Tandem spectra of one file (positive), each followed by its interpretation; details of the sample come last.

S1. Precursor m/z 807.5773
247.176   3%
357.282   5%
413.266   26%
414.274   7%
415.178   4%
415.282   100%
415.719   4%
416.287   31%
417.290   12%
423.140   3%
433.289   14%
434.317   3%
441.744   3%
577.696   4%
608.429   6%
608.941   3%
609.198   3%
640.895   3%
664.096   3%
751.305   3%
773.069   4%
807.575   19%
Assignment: Composition C48H80NaO8+; not identified further. Estimated probability 1.00. Elutes at 5.3 min.
Annotated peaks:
807.575: C48H80NaO8+ precursor
415.178: C23H27O7+

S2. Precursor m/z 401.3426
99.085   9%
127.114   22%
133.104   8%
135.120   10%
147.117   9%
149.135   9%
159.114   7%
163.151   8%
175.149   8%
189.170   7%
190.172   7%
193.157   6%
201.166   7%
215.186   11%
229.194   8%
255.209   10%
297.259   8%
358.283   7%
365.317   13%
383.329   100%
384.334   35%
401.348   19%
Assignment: Composition C27H45O2+; not identified further. Estimated probability 0.99. Elutes at 5.3 min.
Annotated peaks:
383.329: C27H43O+ loss of H2O
297.259: C22H33+
255.209: C19H27+
229.194: C17H25+
193.157: C13H21O+
175.149: C13H19+
147.117: C11H15+
Possible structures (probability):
alfacalcidol, C=C1C(=CC=C2CCCC3(C)C2CCC3C(C)CCCC(C)C)CC(O)CC1O as [M+H]+ 21%
20,22-dihydroxycholesterol, CC(C)CCC(O)C(C)(O)C1CCC2C3CC=C4CC(O)CCC4(C)C3CCC21C as [M+H-H2O]+ 12%
3beta-hydroxy-5-cholesten-26-al, CC(C=O)CCCC(C)C1CCC2C3CC=C4CC(O)CCC4(C)C3CCC12C as [M+H]+ 6%
25-epoxycholesterol, CC(CCC1OC1(C)C)C1CCC2C3CC=C4CC(O)CCC4(C)C3CCC12C as [M+H]+ 5%
other 56%

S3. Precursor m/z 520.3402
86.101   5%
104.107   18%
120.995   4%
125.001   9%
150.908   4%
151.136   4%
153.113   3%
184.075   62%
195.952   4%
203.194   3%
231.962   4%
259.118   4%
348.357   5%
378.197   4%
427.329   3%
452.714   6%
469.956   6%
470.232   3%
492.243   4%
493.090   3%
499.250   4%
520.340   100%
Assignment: Level 3: LPC 18:2 | C26H50NO7P | [M+H]+. Elutes at 5.9 min.
Annotated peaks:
520.340: C26H51NO7P+ precursor
184.075: C12H10NO+
104.107: C5H14NO+

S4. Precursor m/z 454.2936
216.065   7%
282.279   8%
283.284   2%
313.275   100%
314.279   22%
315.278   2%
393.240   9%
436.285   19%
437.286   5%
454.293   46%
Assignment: Fragments are those of a lysophosphatidylethanolamine. Mass fits LPE 16:0, C21H44NO7P, as [M+H]+. The spectrum gives chain length, not branching or attachment site. Elutes at 5.9 min.
Annotated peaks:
454.293: C21H45NO7P+ precursor
436.285: C21H43NO6P+ loss of H2O
393.240: C19H38O6P+ loss of C2H7NO
313.275: C19H37O3+
282.279: C18H36NO+

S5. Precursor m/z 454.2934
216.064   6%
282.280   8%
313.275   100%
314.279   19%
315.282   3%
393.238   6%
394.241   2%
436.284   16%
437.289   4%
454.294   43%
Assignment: [M+H]+ of LPE 16:0, C21H44NO7P (rule-based lipid annotation). Elutes at 5.9 min.
Annotated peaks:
454.294: C21H45NO7P+ precursor
436.284: C21H43NO6P+ loss of H2O
393.238: C19H38O6P+ loss of C2H7NO
313.275: C19H37O3+
282.280: C18H36NO+
216.064: C5H15NO6P+

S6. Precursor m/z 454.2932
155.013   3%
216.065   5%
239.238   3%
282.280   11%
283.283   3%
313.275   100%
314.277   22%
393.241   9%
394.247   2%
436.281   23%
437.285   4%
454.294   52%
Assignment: Fragments are those of a lysophosphatidylethanolamine. Mass fits LPE 16:0, C21H44NO7P, as [M+H]+. Elutes at 5.9 min.
Annotated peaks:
454.294: C21H45NO7P+ precursor
436.281: C21H43NO6P+ loss of H2O
393.241: C19H38O6P+ loss of C2H7NO
313.275: C19H37O3+
282.280: C18H36NO+

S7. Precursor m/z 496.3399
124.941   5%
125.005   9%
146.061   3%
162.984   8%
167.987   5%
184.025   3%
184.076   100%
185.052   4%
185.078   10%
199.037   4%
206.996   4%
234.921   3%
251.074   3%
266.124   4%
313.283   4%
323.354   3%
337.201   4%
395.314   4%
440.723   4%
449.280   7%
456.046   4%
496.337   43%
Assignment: Composition C24H51NO7P+; not identified further. Estimated probability 0.99. Elutes at 5.9 min.
Annotated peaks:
496.337: C24H51NO7P+ precursor
184.076: C12H10NO+

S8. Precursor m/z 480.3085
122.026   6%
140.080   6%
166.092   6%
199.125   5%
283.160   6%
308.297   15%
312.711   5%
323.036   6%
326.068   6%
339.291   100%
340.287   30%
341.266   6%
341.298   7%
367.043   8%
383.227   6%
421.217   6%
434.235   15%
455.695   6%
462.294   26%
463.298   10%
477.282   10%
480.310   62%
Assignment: Level 3: LPE 18:1 | C23H46NO7P | [M+H]+. Double-bond position and branching are not determined. Elutes at 6.0 min.
Annotated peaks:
480.310: C23H47NO7P+ precursor
462.294: C23H45NO6P+ loss of H2O
341.266: C20H37O4+
340.287: C20H38NO3+
339.291: C21H39O3+
308.297: C20H38NO+

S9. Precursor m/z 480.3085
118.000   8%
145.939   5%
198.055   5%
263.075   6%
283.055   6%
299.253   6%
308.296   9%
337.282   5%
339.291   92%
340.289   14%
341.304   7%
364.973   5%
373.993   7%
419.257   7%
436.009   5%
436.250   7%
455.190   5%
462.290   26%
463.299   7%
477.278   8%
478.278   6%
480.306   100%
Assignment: Lipid: LPE 18:1 (C23H46NO7P, [M+H]+). Elutes at 6.1 min.
Annotated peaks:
480.306: C23H47NO7P+ precursor
419.257: C21H40O6P+ loss of C2H7NO
341.304: C21H41O3+
339.291: C21H39O3+
308.296: C20H38NO+

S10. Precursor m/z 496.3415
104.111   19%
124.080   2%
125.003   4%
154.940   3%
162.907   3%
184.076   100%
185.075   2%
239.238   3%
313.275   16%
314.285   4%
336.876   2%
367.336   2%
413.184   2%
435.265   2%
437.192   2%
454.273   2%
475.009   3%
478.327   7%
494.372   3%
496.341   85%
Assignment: Composition C24H51NO7P+; not identified further. Estimated probability 0.99. Elutes at 6.1 min.
Annotated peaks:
496.341: C24H51NO7P+ precursor
478.327: C24H49NO6P+ loss of H2O
313.275: C19H37O3+
184.076: C12H10NO+

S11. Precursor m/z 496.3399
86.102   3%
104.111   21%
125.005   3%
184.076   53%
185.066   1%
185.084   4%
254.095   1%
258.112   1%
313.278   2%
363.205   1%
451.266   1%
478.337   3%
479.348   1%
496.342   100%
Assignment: Composition C24H51NO7P+; not identified further. Estimated probability 0.99. Elutes at 6.1 min.
Annotated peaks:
496.342: C24H51NO7P+ precursor
184.076: C12H10NO+

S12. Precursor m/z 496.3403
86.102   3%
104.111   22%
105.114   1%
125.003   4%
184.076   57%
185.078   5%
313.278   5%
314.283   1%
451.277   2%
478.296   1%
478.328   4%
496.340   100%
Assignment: LPC 16:0, C24H50NO7P, [M+H]+ (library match). The spectrum gives chain length, not branching or attachment site. Elutes at 6.1 min.
Annotated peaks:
496.340: C24H51NO7P+ precursor
478.328: C24H49NO6P+ loss of H2O
184.076: C12H10NO+

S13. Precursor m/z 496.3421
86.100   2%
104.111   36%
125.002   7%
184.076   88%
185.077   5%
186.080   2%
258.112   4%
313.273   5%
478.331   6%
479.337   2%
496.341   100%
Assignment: C24H51NO7P, seen as [M]+: LPC 16:0. Elutes at 6.2 min.
Annotated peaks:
496.341: C24H51NO7P+ precursor
478.331: C24H49NO6P+ loss of H2O
313.273: C19H37O3+
184.076: C12H10NO+

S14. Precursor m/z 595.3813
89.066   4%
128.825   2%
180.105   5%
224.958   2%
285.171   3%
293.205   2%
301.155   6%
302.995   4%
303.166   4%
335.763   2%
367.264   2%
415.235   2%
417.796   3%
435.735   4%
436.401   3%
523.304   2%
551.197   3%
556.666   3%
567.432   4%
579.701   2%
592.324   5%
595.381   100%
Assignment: Not annotated. Elutes at 6.3 min.

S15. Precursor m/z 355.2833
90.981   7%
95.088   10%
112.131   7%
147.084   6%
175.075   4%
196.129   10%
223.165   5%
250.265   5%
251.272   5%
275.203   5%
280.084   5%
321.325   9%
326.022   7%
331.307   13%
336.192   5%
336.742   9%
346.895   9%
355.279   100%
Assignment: No confident match or formula. Elutes at 6.6 min.

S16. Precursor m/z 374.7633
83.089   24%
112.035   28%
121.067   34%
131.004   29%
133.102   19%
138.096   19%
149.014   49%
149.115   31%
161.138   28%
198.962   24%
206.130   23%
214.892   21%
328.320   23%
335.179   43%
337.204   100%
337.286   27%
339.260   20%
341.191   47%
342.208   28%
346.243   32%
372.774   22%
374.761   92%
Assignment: No annotation. Elutes at 6.8 min.

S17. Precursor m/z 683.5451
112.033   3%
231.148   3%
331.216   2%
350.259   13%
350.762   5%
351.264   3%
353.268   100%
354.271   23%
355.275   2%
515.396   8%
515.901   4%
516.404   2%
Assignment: Composition C38H76NaO8+; not identified further. Estimated probability 0.99. Elutes at 6.9 min.
Annotated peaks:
515.396: C29H55O7+

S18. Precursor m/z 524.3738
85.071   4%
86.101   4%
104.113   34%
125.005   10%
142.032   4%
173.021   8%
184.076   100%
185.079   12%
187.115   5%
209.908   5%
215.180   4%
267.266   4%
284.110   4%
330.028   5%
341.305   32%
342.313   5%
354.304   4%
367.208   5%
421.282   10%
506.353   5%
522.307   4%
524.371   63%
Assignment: Composition C26H55NO7P+; not identified further. Estimated probability 0.99. Elutes at 7.0 min.
Annotated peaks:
524.371: C26H55NO7P+ precursor
341.305: C21H41O3+
215.180: C16H23+
184.076: C12H10NO+
173.021: C3H10O6P+

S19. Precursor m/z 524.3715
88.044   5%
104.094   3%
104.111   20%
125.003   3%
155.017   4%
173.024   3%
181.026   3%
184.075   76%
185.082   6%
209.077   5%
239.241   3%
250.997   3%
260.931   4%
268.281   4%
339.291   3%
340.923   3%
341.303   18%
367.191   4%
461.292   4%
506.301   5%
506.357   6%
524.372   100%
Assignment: Composition C26H55NO7P+; not identified further. Estimated probability 1.00. Elutes at 7.0 min.
Annotated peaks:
524.372: C26H55NO7P+ precursor
506.357: C26H53NO6P+ loss of H2O
367.191: C16H32O7P+
341.303: C21H41O3+
339.291: C21H39O3+
184.075: C12H10NO+

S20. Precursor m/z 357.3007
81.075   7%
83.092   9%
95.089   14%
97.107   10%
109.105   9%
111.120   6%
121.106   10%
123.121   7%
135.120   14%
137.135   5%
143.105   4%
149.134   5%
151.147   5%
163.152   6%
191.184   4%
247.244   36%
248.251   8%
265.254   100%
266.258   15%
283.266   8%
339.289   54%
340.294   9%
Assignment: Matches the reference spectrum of MG 18:1: C21H40O4, ion [M+H]+. The chain is known only by its carbons and double bonds. Elutes at 7.2 min.
Annotated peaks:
339.289: C21H39O3+ loss of H2O
265.254: C18H33O+ loss of C3H8O3

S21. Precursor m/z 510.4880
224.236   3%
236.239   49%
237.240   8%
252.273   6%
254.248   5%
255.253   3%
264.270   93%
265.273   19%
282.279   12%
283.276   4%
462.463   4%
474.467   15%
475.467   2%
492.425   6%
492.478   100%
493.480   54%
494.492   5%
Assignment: Lipid: Cer 32:1;O2 (C32H63NO3, [M+H]+). Elutes at 9.2 min.
Annotated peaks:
492.478: C32H62NO2+ loss of H2O
474.467: C32H60NO+ loss of 2 H2O
282.279: C18H36NO+
264.270: C18H34N+
254.248: C16H32NO+
236.239: C16H30N+

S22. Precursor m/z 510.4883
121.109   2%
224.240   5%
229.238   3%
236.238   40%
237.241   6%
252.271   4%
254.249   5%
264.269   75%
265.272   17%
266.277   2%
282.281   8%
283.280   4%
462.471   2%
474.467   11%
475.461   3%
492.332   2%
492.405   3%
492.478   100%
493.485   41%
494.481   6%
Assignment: [M+H]+ of Cer 32:1;O2, C32H63NO3 (rule-based lipid annotation). Elutes at 9.2 min.
Annotated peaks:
492.478: C32H62NO2+ loss of H2O
474.467: C32H60NO+ loss of 2 H2O
282.281: C18H36NO+
264.269: C18H34N+
254.249: C16H32NO+
236.238: C16H30N+

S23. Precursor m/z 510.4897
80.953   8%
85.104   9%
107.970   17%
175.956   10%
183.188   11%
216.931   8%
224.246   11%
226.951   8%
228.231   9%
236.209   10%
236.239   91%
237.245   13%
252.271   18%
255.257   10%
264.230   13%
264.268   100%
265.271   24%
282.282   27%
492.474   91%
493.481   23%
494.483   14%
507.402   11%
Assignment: Level 3: Cer 32:1;O2 | C32H63NO3 | [M+H]+. Only the total of carbons and double bonds is known. Elutes at 9.2 min.
Annotated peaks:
492.474: C32H62NO2+ loss of H2O
264.268: C18H34N+
264.230: C17H30NO+
228.231: C14H30NO+

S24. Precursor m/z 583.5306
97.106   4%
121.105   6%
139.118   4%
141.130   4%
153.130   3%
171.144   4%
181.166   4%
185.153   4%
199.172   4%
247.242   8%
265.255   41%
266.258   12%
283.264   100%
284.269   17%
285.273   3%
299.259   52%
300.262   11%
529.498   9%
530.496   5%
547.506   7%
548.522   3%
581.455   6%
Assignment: Ion C36H71O5+, likely [M+H]+ of C36H70O5; structure open. Estimated probability 0.95. Elutes at 9.4 min.
Annotated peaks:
547.506: C36H67O3+ loss of 2 H2O
529.498: C36H65O2+ loss of 3 H2O
299.259: C18H35O3+
283.264: C18H35O2+
247.242: C18H31+
185.153: C11H21O2+
Possible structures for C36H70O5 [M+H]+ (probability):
12-(12-hydroxyoctadecanoyloxy)octadecanoic acid, CCCCCCC(O)CCCCCCCCCCC(=O)OC(CCCCCC)CCCCCCCCCCC(=O)O 13%
12-(7-hydroxyoctadecanoyloxy)octadecanoic acid, CCCCCCCCCCCC(O)CCCCCC(=O)OC(CCCCCC)CCCCCCCCCCC(=O)O 6%
other 81%

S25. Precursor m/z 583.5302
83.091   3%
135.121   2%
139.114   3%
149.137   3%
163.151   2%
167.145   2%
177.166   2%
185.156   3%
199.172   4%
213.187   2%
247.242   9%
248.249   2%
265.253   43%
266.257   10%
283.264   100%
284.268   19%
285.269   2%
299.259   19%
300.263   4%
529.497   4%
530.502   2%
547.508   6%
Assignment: Ion C36H71O5+, likely [M+H]+ of C36H70O5; structure open. Likely class: Fatty Acyls. Estimated probability 0.98. Elutes at 9.4 min.
Annotated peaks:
547.508: C36H67O3+ loss of 2 H2O
529.497: C36H65O2+ loss of 3 H2O
299.259: C18H35O3+
283.264: C18H35O2+
265.253: C18H33O+
247.242: C18H31+
Possible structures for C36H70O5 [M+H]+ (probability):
12-(12-hydroxyoctadecanoyloxy)octadecanoic acid, CCCCCCC(O)CCCCCCCCCCC(=O)OC(CCCCCC)CCCCCCCCCCC(=O)O 13%
12-(7-hydroxyoctadecanoyloxy)octadecanoic acid, CCCCCCCCCCCC(O)CCCCCC(=O)OC(CCCCCC)CCCCCCCCCCC(=O)O 6%
other 81%

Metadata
Organism or sample type: Homo sapiens
Mass spectrometer: impact
Study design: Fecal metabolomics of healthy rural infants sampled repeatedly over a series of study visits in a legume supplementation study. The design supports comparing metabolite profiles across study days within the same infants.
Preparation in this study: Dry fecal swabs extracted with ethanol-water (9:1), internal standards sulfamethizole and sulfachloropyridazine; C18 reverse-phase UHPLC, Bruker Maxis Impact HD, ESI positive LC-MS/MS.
Run details: extract: ethanol-water (9:1); time: day 18; method: C18 reverse phase, ESI positive, Maxis Impact HD; material: feces; clinical group: healthy
Dataset: Malawi Legume Study
Accession: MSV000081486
